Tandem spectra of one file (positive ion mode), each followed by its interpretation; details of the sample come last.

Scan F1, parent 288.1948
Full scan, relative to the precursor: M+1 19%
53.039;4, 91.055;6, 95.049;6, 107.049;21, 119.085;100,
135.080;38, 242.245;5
Ion C18H26NO2+, likely [M+NH4]+ of C18H22O2; structure open. Eluted at 1687 s. CE 30.
Peaks: 135.080 C9H11O+; 119.085 C9H11+; 107.049 C7H7O+; 95.049 C6H7O+; 91.055 C7H7+; 53.039 C4H5+
Structure candidates for C18H22O2 [M+NH4]+, most likely first: Dicumyl peroxide, CC(C)(OOC(C)(C)c1ccccc1)c1ccccc1, p=10%; not listed, p=90%

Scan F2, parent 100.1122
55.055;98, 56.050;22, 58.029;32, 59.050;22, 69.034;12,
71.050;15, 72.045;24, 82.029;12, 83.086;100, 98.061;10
Ion C6H14N+, likely [M+H]+ of C6H13N; structure open. Eluted at 1694 s. CE 30.
Peaks: 83.086 C6H11+ loss of NH3; 56.050 C3H6N+ loss of C3H8; 55.055 C4H7+ loss of C2H7N
Structure candidates for C6H13N [M+H]+, most likely first: Cyclohexylamine, NC1CCCCC1, p=43%; not listed, p=57%

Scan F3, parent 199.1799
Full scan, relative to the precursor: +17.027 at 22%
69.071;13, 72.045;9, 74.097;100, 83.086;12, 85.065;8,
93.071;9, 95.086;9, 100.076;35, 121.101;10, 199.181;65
Ion C11H23N2O+, likely [M+H]+ of C11H22N2O; structure open. Class: Organic carbonic acids and derivatives. Eluted at 1697 s. CE 30.
Peaks: 199.181 precursor; 121.101 C9H13+ loss of C2H10N2O; 100.076 C5H10NO+ loss of C6H13N; 95.086 C7H11+; 93.071 C7H9+; 85.065 C5H9O+; 83.086 C6H11+; 74.097 C4H12N+; 72.045 C3H6NO+; 69.071 C5H9+
Structure candidates for C11H22N2O [M+H]+, most likely first: 3-cyclohexyl-1,1-diethylurea, CCN(CC)C(=O)NC1CCCCC1, p=27%; not listed, p=73%

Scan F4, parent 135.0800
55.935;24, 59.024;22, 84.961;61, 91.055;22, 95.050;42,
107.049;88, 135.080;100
Ion formula C9H11O+; adduct and structure open. Eluted at 1698 s. CE 30.
Peaks: 135.080 precursor; 107.049 C7H7O+ loss of C2H4; 95.050 C6H7O+ loss of C3H4; 91.055 C7H7+ loss of C2H4O

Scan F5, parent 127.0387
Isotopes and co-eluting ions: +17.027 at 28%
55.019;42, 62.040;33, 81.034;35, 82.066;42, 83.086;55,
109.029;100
Ion formula C6H7O3+; adduct and structure open. Eluted at 1698 s. CE 30.
Peaks: 109.029 C6H5O2+ loss of H2O; 81.034 C5H5O+ loss of CH2O2; 55.019 C3H3O+ loss of C3H4O2

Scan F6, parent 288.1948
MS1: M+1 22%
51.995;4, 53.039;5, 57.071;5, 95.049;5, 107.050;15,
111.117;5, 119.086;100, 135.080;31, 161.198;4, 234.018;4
Ion C18H26NO2+, likely [M+NH4]+ of C18H22O2; structure open. Class: Benzene and substituted derivatives. Eluted at 1699 s. CE 30.
Peaks: 135.080 C9H11O+; 119.086 C9H11+; 111.117 C8H15+; 107.050 C7H7O+; 95.049 C6H7O+; 57.071 C4H9+; 53.039 C4H5+
Structure candidates for C18H22O2 [M+NH4]+, most likely first: Dicumyl peroxide, CC(C)(OOC(C)(C)c1ccccc1)c1ccccc1, p=10%; not listed, p=90%

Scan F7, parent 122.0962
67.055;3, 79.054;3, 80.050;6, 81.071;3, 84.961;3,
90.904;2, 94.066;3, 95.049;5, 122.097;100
Ion formula C8H12N+; adduct and structure open. Eluted at 1702 s. CE 30.
Peaks: 122.097 precursor; 94.066 C6H8N+ loss of C2H4; 81.071 C6H9+ loss of C2H3N; 80.050 C5H6N+ loss of C3H6; 79.054 C6H7+ loss of C2H5N; 67.055 C5H7+ loss of C3H5N

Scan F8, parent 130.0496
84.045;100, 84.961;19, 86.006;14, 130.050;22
Ion formula C5H8NO3+; adduct and structure open. Eluted at 1702 s. CE 30.
Peaks: 130.050 precursor; 84.045 C4H6NO+ loss of CH2O2
Structure candidates, most likely first: glutamic acid, NC(CCC(=O)O)C(=O)O as [M+H-H2O]+, p=30%; Pyroglutamic acid, O=C1CCC(C(=O)O)N1 as [M+H]+, p=18%; 4-hydroxy-2,3-dihydro-1H-pyrrole-2-carboxylic acid, O=C(O)C1CC(O)=CN1 as [M+H]+, p=6%; 1-formylazetidine-2-carboxylic acid, O=CN1CCC1C(=O)O as [M+H]+, p=3%; not listed, p=43%

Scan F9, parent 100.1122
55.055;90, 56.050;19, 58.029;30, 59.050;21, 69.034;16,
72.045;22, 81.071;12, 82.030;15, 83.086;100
Ion C6H14N+, likely [M+H]+ of C6H13N; structure open. Eluted at 1705 s. CE 30.
Peaks: 83.086 C6H11+ loss of NH3; 56.050 C3H6N+ loss of C3H8; 55.055 C4H7+ loss of C2H7N
Structure candidates for C6H13N [M+H]+, most likely first: Cyclohexylamine, NC1CCCCC1, p=43%; not listed, p=57%

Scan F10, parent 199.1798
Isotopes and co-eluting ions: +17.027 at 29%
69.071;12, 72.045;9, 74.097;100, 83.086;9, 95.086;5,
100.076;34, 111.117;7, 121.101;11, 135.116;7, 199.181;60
Ion C11H23N2O+, likely [M+H]+ of C11H22N2O; structure open. Class: Organic carbonic acids and derivatives. Eluted at 1708 s. CE 30.
Peaks: 199.181 precursor; 121.101 C9H13+ loss of C2H10N2O; 111.117 C8H15+ loss of C3H8N2O; 100.076 C5H10NO+ loss of C6H13N; 95.086 C7H11+; 83.086 C6H11+; 74.097 C4H12N+; 72.045 C3H6NO+; 69.071 C5H9+
Structure candidates for C11H22N2O [M+H]+, most likely first: 3-cyclohexyl-1,1-diethylurea, CCN(CC)C(=O)NC1CCCCC1, p=20%; not listed, p=80%

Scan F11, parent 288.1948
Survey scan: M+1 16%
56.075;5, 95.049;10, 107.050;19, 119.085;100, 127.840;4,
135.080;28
Ion C18H26NO2+, likely [M+NH4]+ of C18H22O2; structure open. Eluted at 1710 s. CE 30.
Peaks: 135.080 C9H11O+; 119.085 C9H11+; 107.050 C7H7O+; 95.049 C6H7O+
Structure candidates for C18H22O2 [M+NH4]+, most likely first: Dicumyl peroxide, CC(C)(OOC(C)(C)c1ccccc1)c1ccccc1, p=10%; not listed, p=90%

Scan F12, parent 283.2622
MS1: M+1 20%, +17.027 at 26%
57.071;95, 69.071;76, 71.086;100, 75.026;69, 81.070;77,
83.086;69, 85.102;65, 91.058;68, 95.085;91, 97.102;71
Ion formula C18H35O2+; adduct and structure open. Eluted at 1711 s. CE 30.
Peaks: 97.102 C7H13+; 95.085 C7H11+; 85.102 C6H13+; 83.086 C6H11+; 81.070 C6H9+; 71.086 C5H11+; 69.071 C5H9+; 57.071 C4H9+

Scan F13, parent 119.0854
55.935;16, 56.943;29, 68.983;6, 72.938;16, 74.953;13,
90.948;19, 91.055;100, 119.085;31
Ion formula C9H11+; adduct and structure open. May be an in-source fragment. Eluted at 1713 s. CE 30.
Peaks: 119.085 precursor; 91.055 C7H7+ loss of C2H4

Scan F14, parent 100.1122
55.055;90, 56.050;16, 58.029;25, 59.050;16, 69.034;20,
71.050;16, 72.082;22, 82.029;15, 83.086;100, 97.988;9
Ion C6H14N+, likely [M+H]+ of C6H13N; structure open. Eluted at 1716 s. CE 30.
Peaks: 83.086 C6H11+ loss of NH3; 72.082 C4H10N+ loss of C2H4; 56.050 C3H6N+ loss of C3H8; 55.055 C4H7+ loss of C2H7N
Structure candidates for C6H13N [M+H]+, most likely first: Cyclohexylamine, NC1CCCCC1, p=43%; not listed, p=57%

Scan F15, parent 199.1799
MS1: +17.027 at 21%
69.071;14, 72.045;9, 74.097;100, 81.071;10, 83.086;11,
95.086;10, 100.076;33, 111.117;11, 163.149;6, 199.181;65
Ion C11H23N2O+, likely [M+H]+ of C11H22N2O; structure open. Eluted at 1719 s. CE 30.
Peaks: 199.181 precursor; 111.117 C8H15+ loss of C3H8N2O; 100.076 C5H10NO+ loss of C6H13N; 95.086 C7H11+; 83.086 C6H11+; 81.071 C6H9+; 74.097 C4H12N+; 72.045 C3H6NO+; 69.071 C5H9+
Structure candidates for C11H22N2O [M+H]+, most likely first: 3-cyclohexyl-1,1-diethylurea, CCN(CC)C(=O)NC1CCCCC1, p=26%; not listed, p=74%

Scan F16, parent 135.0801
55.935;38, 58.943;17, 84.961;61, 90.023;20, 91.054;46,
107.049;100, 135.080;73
Ion formula C9H11O+; adduct and structure open. Eluted at 1720 s. CE 30.
Peaks: 135.080 precursor; 107.049 C7H7O+ loss of C2H4; 91.054 C7H7+ loss of C2H4O

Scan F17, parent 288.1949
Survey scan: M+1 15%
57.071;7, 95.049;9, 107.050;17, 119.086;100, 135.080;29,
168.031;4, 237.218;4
Ion C18H26NO2+, likely [M+NH4]+ of C18H22O2; structure open. Eluted at 1720 s. CE 30.
Peaks: 135.080 C9H11O+; 119.086 C9H11+; 107.050 C7H7O+; 95.049 C6H7O+; 57.071 C4H9+
Structure candidates for C18H22O2 [M+NH4]+, most likely first: Dicumyl peroxide, CC(C)(OOC(C)(C)c1ccccc1)c1ccccc1, p=10%; not listed, p=90%

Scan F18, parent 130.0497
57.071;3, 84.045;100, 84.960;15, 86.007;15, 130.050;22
Ion formula C5H8NO3+; adduct and structure open. Eluted at 1724 s. CE 30.
Peaks: 130.050 precursor; 84.045 C4H6NO+ loss of CH2O2
Structure candidates, most likely first: glutamic acid, NC(CCC(=O)O)C(=O)O as [M+H-H2O]+, p=30%; Pyroglutamic acid, O=C1CCC(C(=O)O)N1 as [M+H]+, p=18%; 4-hydroxy-2,3-dihydro-1H-pyrrole-2-carboxylic acid, O=C(O)C1CC(O)=CN1 as [M+H]+, p=6%; 1-formylazetidine-2-carboxylic acid, O=CN1CCC1C(=O)O as [M+H]+, p=3%; not listed, p=43%

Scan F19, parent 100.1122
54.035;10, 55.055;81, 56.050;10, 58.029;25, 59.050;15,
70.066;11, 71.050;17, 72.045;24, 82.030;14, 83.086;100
Ion C6H14N+, likely [M+H]+ of C6H13N; structure open. Eluted at 1727 s. CE 30.
Peaks: 83.086 C6H11+ loss of NH3; 70.066 C4H8N+ loss of C2H6; 56.050 C3H6N+ loss of C3H8; 55.055 C4H7+ loss of C2H7N
Structure candidates for C6H13N [M+H]+, most likely first: Cyclohexylamine, NC1CCCCC1, p=43%; not listed, p=57%

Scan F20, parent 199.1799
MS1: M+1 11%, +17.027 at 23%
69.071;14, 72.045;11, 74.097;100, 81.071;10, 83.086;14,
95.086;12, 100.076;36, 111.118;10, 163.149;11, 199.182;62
Ion C11H23N2O+, likely [M+H]+ of C11H22N2O; structure open. Eluted at 1730 s. CE 30.
Peaks: 199.182 precursor; 111.118 C8H15+ loss of C3H8N2O; 100.076 C5H10NO+ loss of C6H13N; 95.086 C7H11+; 83.086 C6H11+; 81.071 C6H9+; 74.097 C4H12N+; 72.045 C3H6NO+; 69.071 C5H9+
Structure candidates for C11H22N2O [M+H]+, most likely first: 3-cyclohexyl-1,1-diethylurea, CCN(CC)C(=O)NC1CCCCC1, p=27%; not listed, p=73%

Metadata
Source: Homo sapiens
Mass spectrometer: Agilent 6545 QTOF
Material: breast cancer cells
Strain: MDA-MB-231
Genotype: control (empty vector)
Extract: 80% methanol
Sample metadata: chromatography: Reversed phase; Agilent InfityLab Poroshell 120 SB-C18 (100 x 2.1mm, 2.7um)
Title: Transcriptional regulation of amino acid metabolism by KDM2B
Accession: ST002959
